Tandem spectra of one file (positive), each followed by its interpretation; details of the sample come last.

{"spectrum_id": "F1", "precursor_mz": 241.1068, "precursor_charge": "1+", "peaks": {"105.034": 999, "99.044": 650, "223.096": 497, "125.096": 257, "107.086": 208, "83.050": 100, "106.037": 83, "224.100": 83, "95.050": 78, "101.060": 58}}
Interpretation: Ion C12H17O5+, likely [M+H]+ of C12H16O5; structure open. Class: Benzene and substituted derivatives. Observed at 2.4 min.
Peaks: 83.050: C5H7O+ | 95.050: C6H7O+ | 99.044: C5H7O2+ | 101.060: C5H9O2+ | 105.034: C7H5O+ | 107.086: C8H11+ | 125.096: C8H13O+ | 223.096: C12H15O4+ (loss of H2O)
Chance of each structure for C12H16O5 [M+H]+: [3-hydroxy-2,2-bis(hydroxymethyl)propyl] benzoate, O=C(OCC(CO)(CO)CO)c1ccccc1: 49% | something else: 51%

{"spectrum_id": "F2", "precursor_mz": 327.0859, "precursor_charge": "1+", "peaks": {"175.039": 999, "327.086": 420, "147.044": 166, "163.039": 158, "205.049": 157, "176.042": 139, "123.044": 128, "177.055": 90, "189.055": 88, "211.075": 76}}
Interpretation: The ion is C18H15O6+. Observed at 2.4 min.
Peaks: 123.044: C7H7O2+ | 147.044: C9H7O2+ | 163.039: C9H7O3+ | 175.039: C10H7O3+ | 177.055: C10H9O3+ | 189.055: C11H9O3+ | 205.049: C11H9O4+ | 211.075: C14H11O2+ | 327.086: C18H15O6+ precursor

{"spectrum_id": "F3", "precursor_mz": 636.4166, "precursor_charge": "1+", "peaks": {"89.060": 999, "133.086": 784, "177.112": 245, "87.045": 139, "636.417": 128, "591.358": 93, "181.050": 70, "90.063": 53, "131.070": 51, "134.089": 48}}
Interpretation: Ion C28H62NO14+, likely [M+NH4]+ of C28H58O14; structure open. Class: Organooxygen compounds. Observed at 2.5 min.
Peaks: 87.045: C4H7O2+ | 89.060: C4H9O2+ | 131.070: C6H11O3+ | 177.112: C8H17O4+ | 181.050: C9H9O4+ | 591.358: C26H55O14+ (loss of C2H7N) | 636.417: C28H62NO14+ precursor
Chance of each structure for C28H58O14 [M+NH4]+: CCOCCOCCOCCOCCOCCOCCOCCOCCOCCOCCOCCOCCOCCO: 19% | OCCOCCOCCOCCOCCOCCOCCCCOCCOCCOCCOCCOCCOCCO (in silico): 13% | something else: 68%

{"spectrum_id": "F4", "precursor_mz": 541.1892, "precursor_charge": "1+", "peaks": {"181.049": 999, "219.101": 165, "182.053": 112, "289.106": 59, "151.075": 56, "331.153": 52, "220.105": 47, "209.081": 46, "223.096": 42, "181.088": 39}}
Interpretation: Unknown. Observed at 2.5 min.

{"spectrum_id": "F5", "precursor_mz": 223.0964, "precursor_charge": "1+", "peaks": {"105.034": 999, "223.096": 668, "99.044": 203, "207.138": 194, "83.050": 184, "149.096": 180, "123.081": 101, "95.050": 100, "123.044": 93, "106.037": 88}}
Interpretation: The ion is C12H15O4+. Class: Benzene and substituted derivatives. Co-elutes with F1, which gives this ion as a fragment: possibly formed in the source. Observed at 2.4 min.
Peaks: 83.050: C5H7O+ | 95.050: C6H7O+ | 99.044: C5H7O2+ | 105.034: C7H5O+ | 123.044: C7H7O2+ | 123.081: C8H11O+ | 149.096: C10H13O+ (loss of C2H2O3) | 223.096: C12H15O4+ precursor

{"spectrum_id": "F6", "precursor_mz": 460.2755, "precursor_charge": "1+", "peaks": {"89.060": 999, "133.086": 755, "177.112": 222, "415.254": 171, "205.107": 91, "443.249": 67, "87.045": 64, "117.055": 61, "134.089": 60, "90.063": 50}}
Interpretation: Ion C19H42NO11+, likely [M+NH4]+ of C19H38O11; structure open. Observed at 2.5 min.
Peaks: 87.045: C4H7O2+ | 89.060: C4H9O2+ | 117.055: C5H9O3+ | 177.112: C8H17O4+ | 205.107: C9H17O5+ | 415.254: C18H39O10+ (loss of CH3NO) | 443.249: C19H39O11+ (loss of NH3)
Chance of each structure for C19H38O11 [M+NH4]+: O=COCCOCCOCCOCCOCCOCCOCCOCCOCCO (in silico): 18% | O=C(O)CCOCCOCCOCCOCCOCCOCCOCCOCCO: 12% | something else: 70%

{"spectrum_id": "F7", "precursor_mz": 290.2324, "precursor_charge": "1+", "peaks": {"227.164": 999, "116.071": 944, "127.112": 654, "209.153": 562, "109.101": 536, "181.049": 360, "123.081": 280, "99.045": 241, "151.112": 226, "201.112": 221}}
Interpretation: The ion is C15H32NO4+. Observed at 2.5 min.
Peaks: 99.045: C5H7O2+ | 109.101: C8H13+ | 123.081: C8H11O+ | 127.112: C8H15O+ | 151.112: C10H15O+ | 209.153: C13H21O2+ (loss of C2H11NO2) | 227.164: C13H23O3+ (loss of C2H9NO)

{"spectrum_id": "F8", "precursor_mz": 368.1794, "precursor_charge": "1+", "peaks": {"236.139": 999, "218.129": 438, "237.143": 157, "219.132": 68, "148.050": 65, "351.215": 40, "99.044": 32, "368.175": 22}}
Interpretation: Ion C17H26N3O6+, likely [M+H]+ of C17H25N3O6; structure open. Observed at 2.5 min.
Peaks: 148.050: C7H6N3O+ | 218.129: C12H16N3O+ | 236.139: C12H18N3O2+
Chance of each structure for C17H25N3O6 [M+H]+: CCCCCC(O)c1cnc2ccn(C3OC(CO)C(O)C3O)c(=O)n12 (in silico): 15% | something else: 85%

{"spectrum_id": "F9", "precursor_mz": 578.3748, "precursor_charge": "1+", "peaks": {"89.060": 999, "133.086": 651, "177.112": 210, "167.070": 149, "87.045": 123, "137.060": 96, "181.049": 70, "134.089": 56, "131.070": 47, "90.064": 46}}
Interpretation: Ion C25H56NO13+, likely [M+NH4]+ of C25H52O13; structure open. Observed at 2.6 min.
Peaks: 87.045: C4H7O2+ | 89.060: C4H9O2+ | 131.070: C6H11O3+ | 137.060: C8H9O2+ | 167.070: C9H11O3+ | 177.112: C8H17O4+ | 181.049: C9H9O4+
Chance of each structure for C25H52O13 [M+NH4]+: COCCOCCOCCOCCOCCOCCOCCOCCOCCOCCOCCOCCO: 30% | CC(O)COCCOCCOCCOCCOCCOCCOCCOCCOCCOCCOCCO: 13% | OCCCOCCOCCOCCOCCOCCOCCOCCOCCOCCOCCOCCO (in silico): 4% | something else: 53%

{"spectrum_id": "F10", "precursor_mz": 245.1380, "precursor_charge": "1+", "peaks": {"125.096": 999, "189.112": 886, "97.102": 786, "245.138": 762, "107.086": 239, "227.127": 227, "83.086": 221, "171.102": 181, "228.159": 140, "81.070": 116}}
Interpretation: The ion is C12H21O5+. Observed at 2.6 min.
Peaks: 81.070: C6H9+ | 83.086: C6H11+ | 97.102: C7H13+ | 107.086: C8H11+ | 125.096: C8H13O+ | 171.102: C9H15O3+ (loss of C3H6O2) | 189.112: C9H17O4+ (loss of C3H4O) | 227.127: C12H19O4+ (loss of H2O) | 245.138: C12H21O5+ precursor

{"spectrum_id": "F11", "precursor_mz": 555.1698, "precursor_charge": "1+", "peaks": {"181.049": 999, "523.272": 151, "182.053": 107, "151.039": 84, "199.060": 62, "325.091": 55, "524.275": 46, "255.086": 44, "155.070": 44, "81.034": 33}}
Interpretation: Ion C25H31O14+, likely [M+H]+ of C25H30O14; structure open. Observed at 2.4 min.
Peaks: 151.039: C8H7O3+ | 155.070: C8H11O3+ | 181.049: C9H9O4+ | 199.060: C9H11O5+ | 255.086: C12H15O6+ | 325.091: C15H17O8+

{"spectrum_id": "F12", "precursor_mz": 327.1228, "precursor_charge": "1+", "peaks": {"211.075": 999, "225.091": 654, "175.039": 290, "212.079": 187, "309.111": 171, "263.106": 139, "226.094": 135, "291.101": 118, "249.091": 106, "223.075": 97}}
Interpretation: The ion is C19H19O5+. Observed at 2.4 min.
Peaks: 175.039: C10H7O3+ | 211.075: C14H11O2+ | 223.075: C15H11O2+ | 225.091: C15H13O2+ | 249.091: C17H13O2+ (loss of C2H6O3) | 263.106: C18H15O2+ (loss of CH2O2 + H2O) | 291.101: C19H15O3+ (loss of 2 H2O) | 309.111: C19H17O4+ (loss of H2O)

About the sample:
Source given for the study: environmental samples
MS platform: Q-Exactive
Preparation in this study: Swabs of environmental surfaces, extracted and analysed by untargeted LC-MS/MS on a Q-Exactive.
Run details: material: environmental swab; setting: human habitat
Study: MS Human Habitat Group 2
Keywords: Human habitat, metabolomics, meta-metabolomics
